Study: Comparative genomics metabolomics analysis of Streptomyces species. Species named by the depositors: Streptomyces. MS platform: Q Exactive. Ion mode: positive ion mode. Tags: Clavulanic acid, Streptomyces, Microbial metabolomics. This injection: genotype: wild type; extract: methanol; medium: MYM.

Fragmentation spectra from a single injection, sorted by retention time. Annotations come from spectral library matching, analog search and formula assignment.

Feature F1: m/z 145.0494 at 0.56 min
data = {71.0498: (25, "C4H7O+ (loss of C2H2O3)"), 81.0341: (10, "C5H5O+ (loss of CH2O2 + H2O)"), 83.0134: (6, "C4H3O2+ (loss of C2H6O2)"), 85.0290: (12, "C4H5O2+ (loss of C2H4O2)"), 97.0082: 8, 97.0289: (5, "C5H5O2+ (loss of CH4O2)"), 99.0445: (100, "C5H7O2+ (loss of CH2O2)"), 121.9665: 9, 122.0195: 58, 127.0392: (24, "C6H7O3+ (loss of H2O)"), 145.0496: (23, "C6H9O4+ (precursor)")}
ID: Ion formula C6H9O4+; adduct and structure open.

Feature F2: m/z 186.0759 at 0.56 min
data = {70.0659: (6, "C4H8N+ (loss of C4H4O4)"), 84.0450: (24, "C4H6NO+ (loss of C4H6O3)"), 85.0290: (59, "C4H5O2+ (loss of C4H7NO2)"), 97.0288: (4, "C5H5O2+ (loss of C3H7NO2)"), 98.0607: (8, "C5H8NO+ (loss of C3H4O3)"), 112.0759: (6, "C6H10NO+ (loss of C2H2O3)"), 113.0474: 6, 113.9644: 4, 114.0552: (100, "C5H8NO2+ (loss of C3H4O2)"), 126.0551: (54, "C6H8NO2+ (loss of C2H4O2)"), 126.0912: 4, 127.0394: (8, "C6H7O3+ (loss of C2H5NO)"), 134.9196: 5, 138.0551: (23, "C7H8NO2+ (loss of CH4O2)"), 140.0708: (10, "C7H10NO2+ (loss of CH2O2)"), 140.1072: 6, 140.1437: 4, 144.0655: (17, "C6H10NO3+ (loss of C2H2O)"), 168.0654: (7, "C8H10NO3+ (loss of H2O)"), 186.0761: (36, "C8H12NO4+ (precursor)")}
ID: Ion formula C8H12NO4+; adduct and structure open.

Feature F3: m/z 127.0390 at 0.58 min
data = {71.0498: (4, "C4H7O+ (loss of C2O2)"), 81.0341: (12, "C5H5O+ (loss of CH2O2)"), 81.0705: 1, 85.0515: 1, 99.0445: (4, "C5H7O2+ (loss of CO)"), 103.9563: 1, 109.0288: (21, "C6H5O2+ (loss of H2O)"), 118.9435: 1, 121.9669: 1, 127.0392: (100, "C6H7O3+ (precursor)")}
ID: Ion formula C6H7O3+; adduct and structure open.

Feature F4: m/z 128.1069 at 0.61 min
data = {82.0657: (15, "C5H8N+ (loss of C2H6O)"), 86.0606: (82, "C4H8NO+ (loss of C3H6)"), 87.0684: 5, 100.0762: (5, "C5H10NO+ (loss of C2H4)"), 110.0320: 4, 110.0604: 5, 128.1071: (100, "C7H14NO+ (precursor)")}
ID: Ion formula C7H14NO+; adduct and structure open.

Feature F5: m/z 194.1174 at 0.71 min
data = {107.0495: (11, "C7H7O+ (loss of C4H9NO)"), 135.0441: (85, "C8H7O2+ (loss of C3H9N)"), 194.1176: (100, "C11H16NO2+ (precursor)")}
ID: Ion formula C11H16NO2+; adduct and structure open.

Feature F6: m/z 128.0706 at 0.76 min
data = {82.0657: (25, "C5H8N+ (loss of CH2O2)"), 86.0606: (100, "C4H8NO+ (loss of C2H2O)"), 87.0684: 4, 100.0248: 8, 100.0762: (7, "C5H10NO+ (loss of CO)"), 105.0037: 9, 110.0321: 8, 110.0604: (8, "C6H8NO+ (loss of H2O)"), 128.0706: (35, "C6H10NO2+ (precursor)")}
ID: Ion formula C6H10NO2+; adduct and structure open.

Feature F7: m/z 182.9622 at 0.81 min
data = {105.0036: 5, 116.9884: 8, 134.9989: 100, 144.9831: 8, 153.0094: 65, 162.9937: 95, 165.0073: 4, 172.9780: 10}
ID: Not annotated.

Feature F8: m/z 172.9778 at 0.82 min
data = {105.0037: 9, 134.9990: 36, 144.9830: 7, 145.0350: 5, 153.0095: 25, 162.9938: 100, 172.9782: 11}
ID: Unknown.

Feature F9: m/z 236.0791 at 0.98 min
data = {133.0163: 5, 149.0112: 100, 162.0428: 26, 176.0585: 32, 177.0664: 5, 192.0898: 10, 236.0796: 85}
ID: Not annotated.

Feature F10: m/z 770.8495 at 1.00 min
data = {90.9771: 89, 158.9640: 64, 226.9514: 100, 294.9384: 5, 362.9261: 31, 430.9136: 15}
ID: Unassigned.

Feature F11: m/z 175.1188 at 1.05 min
data = {70.0658: (100, "C4H8N+ (loss of C2H7N3O2)"), 72.0814: (4, "C4H10N+ (loss of C2H5N3O2)"), 84.0813: 10, 112.0761: 4, 112.0873: (6, "C5H10N3+ (loss of CH5NO2)"), 115.0868: (18, "C5H11N2O+ (loss of CH4N2O)"), 116.0708: (50, "C5H10NO2+ (loss of CH5N3)"), 130.0977: (19, "C5H12N3O+ (loss of CH3NO)"), 158.0810: 7, 158.0927: (14, "C6H12N3O2+ (loss of NH3)"), 175.1192: (49, "C6H15N4O2+ (precursor)")}
ID: Tentative: Arginine (C6H14N4O2, [M+H]+), N=C(N)NCCCC(N)C(=O)O, or a close isomer.

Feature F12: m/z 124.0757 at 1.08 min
data = {78.0343: (1, "C5H4N+ (loss of C2H6O)"), 80.0501: (7, "C5H6N+ (loss of C2H4O)"), 81.0535: 1, 81.0704: (4, "C6H9+ (loss of HNCO)"), 82.0657: (2, "C5H8N+ (loss of C2H2O)"), 93.0578: (4, "C6H7N+•"), 94.0657: (1, "C6H8N+ (loss of CH2O)"), 96.0449: (15, "C5H6NO+ (loss of C2H4)"), 96.0812: (7, "C6H10N+ (loss of CO)"), 97.0289: 7, 100.0248: 1, 101.0255: 5, 106.0655: (27, "C7H8N+ (loss of H2O)"), 107.0326: 2, 107.0609: 3, 119.0193: 3, 119.0360: 2, 124.0759: (100, "C7H10NO+ (precursor)")}
ID: Ion formula C7H10NO+; adduct and structure open.

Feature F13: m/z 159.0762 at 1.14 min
data = {70.0658: 32, 72.0450: (7, "C3H6NO+ (loss of C3H5NO2)"), 83.0609: (16, "C4H7N2+ (loss of C2H4O3)"), 84.0449: (7, "C4H6NO+ (loss of C2H5NO2)"), 113.0712: (81, "C5H9N2O+ (loss of CH2O2)"), 114.0552: 5, 117.0660: (4, "C4H9N2O2+ (loss of C2H2O)"), 159.0764: (100, "C6H11N2O3+ (precursor)")}
ID: Tentative: 5-hydroxyectoine (C6H10N2O3, [M+H]+), CC1=NC(C(=O)O)C(O)CN1, or a close isomer.

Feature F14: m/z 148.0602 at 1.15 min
data = {84.0449: (100, "C4H6NO+ (loss of CH2O2 + H2O)"), 102.0553: (26, "C4H8NO2+ (loss of CH2O2)"), 130.0499: (20, "C5H8NO3+ (loss of H2O)"), 148.0603: (4, "C5H10NO4+ (precursor)")}
ID: Best structure, with high confidence: glutamic acid, NC(CCC(=O)O)C(=O)O (C5H9NO4, [M+H]+). Class: Carboxylic acids and derivatives.
Possible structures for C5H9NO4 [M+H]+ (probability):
  glutamic acid, NC(CCC(=O)O)C(=O)O (94%)
  none of these (6%)

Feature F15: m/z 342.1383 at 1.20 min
data = {85.0290: (100, "C4H5O2+"), 97.0288: (26, "C5H5O2+"), 99.0445: (7, "C5H7O2+"), 109.0287: (4, "C6H5O2+"), 127.0391: (70, "C6H7O3+"), 145.0495: (49, "C6H9O4+ (loss of C6H15NO6)"), 163.0600: (4, "C6H11O5+ (loss of C6H13NO5)")}
ID: C12H24NO10+; most likely C12H20O10 as [M+NH4]+. No structure assigned.
Possible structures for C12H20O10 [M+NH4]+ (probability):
  bis-fructose 2',1:2,1'-dianhydride, OCC1OC2(COC3(CO2)OC(CO)C(O)C3O)C(O)C1O (11%)
  OCC1OC(O)C(O)C(O)C1OC1OC2COC(C2O)C1O (10%)
  OCC1OC2OCC3(OCC(O)C(O)C3O)OC2C(O)C1O (10%)
  OCC1OC2OC3C(OC(CO)C(O)C3O)OC2C(O)C1O (10%)
  OCC1OC2OCC3(OC(CO)C(O)C3O)OC2C(O)C1O (9%)
  none of these (50%)

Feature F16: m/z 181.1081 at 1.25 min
data = {81.0453: (6, "C4H5N2+ (loss of C4H8N2O)"), 97.0764: (18, "C5H9N2+ (loss of C3H4N2O)"), 98.0716: (6, "C4H8N3+ (loss of C4H5NO)"), 110.0715: (9, "C5H8N3+ (loss of C3H5NO)"), 121.0761: (8, "C7H9N2+ (loss of CH4N2O)"), 122.0601: (12, "C7H8NO+ (loss of CH5N3)"), 122.0712: (9, "C6H8N3+ (loss of C2H5NO)"), 126.0901: 8, 139.0977: (100, "C6H11N4+ (loss of C2H2O)"), 163.0970: 9, 181.1073: (57, "C8H13N4O+ (precursor)")}
ID: Ion formula C8H13N4O+; adduct and structure open.

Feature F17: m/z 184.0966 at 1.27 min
data = {70.0658: (68, "C4H8N+ (loss of C5H6O3)"), 84.0450: (50, "C4H6NO+ (loss of C5H8O2)"), 96.0449: (21, "C5H6NO+ (loss of C4H8O2)"), 97.0288: (8, "C5H5O2+ (loss of C4H9NO)"), 98.0604: (15, "C5H8NO+ (loss of C4H6O2)"), 100.0761: (24, "C5H10NO+ (loss of C4H4O2)"), 102.0918: (9, "C5H12NO+ (loss of C4H2O2)"), 109.0286: (7, "C6H5O2+ (loss of C3H9NO)"), 112.0761: (7, "C6H10NO+ (loss of C3H4O2)"), 114.0553: (8, "C5H8NO2+ (loss of C4H6O)"), 126.0551: (75, "C6H8NO2+ (loss of C3H6O)"), 126.0914: (11, "C7H12NO+ (loss of C2H2O2)"), 127.0324: 37, 128.0707: (87, "C6H10NO2+ (loss of C3H4O)"), 136.0758: (7, "C8H10NO+ (loss of CH4O2)"), 138.0550: (100, "C7H8NO2+ (loss of C2H6O)"), 140.0709: (11, "C7H10NO2+ (loss of C2H4O)"), 140.1071: (17, "C8H14NO+ (loss of CO2)"), 144.0656: (38, "C6H10NO3+ (loss of C3H4)"), 154.0863: (26, "C8H12NO2+ (loss of CH2O)"), 168.0655: (47, "C8H10NO3+ (loss of CH4)"), 168.1019: 17}
ID: Ion formula C9H14NO3+; adduct and structure open.

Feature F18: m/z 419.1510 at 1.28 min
data = {88.0762: (5, "C4H10NO+"), 210.0795: (100, "C7H16NO4S+"), 211.0827: 14, 212.0743: (75, "C10H14NO2S+")}
ID: Ion formula C14H31N2O8S2+; adduct and structure open.

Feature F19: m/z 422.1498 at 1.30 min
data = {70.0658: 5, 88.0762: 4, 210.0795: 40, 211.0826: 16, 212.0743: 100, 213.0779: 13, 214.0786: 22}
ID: Not annotated.

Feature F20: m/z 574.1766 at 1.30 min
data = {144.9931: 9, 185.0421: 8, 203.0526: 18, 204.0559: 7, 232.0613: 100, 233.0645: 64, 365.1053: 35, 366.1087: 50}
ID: Unassigned.
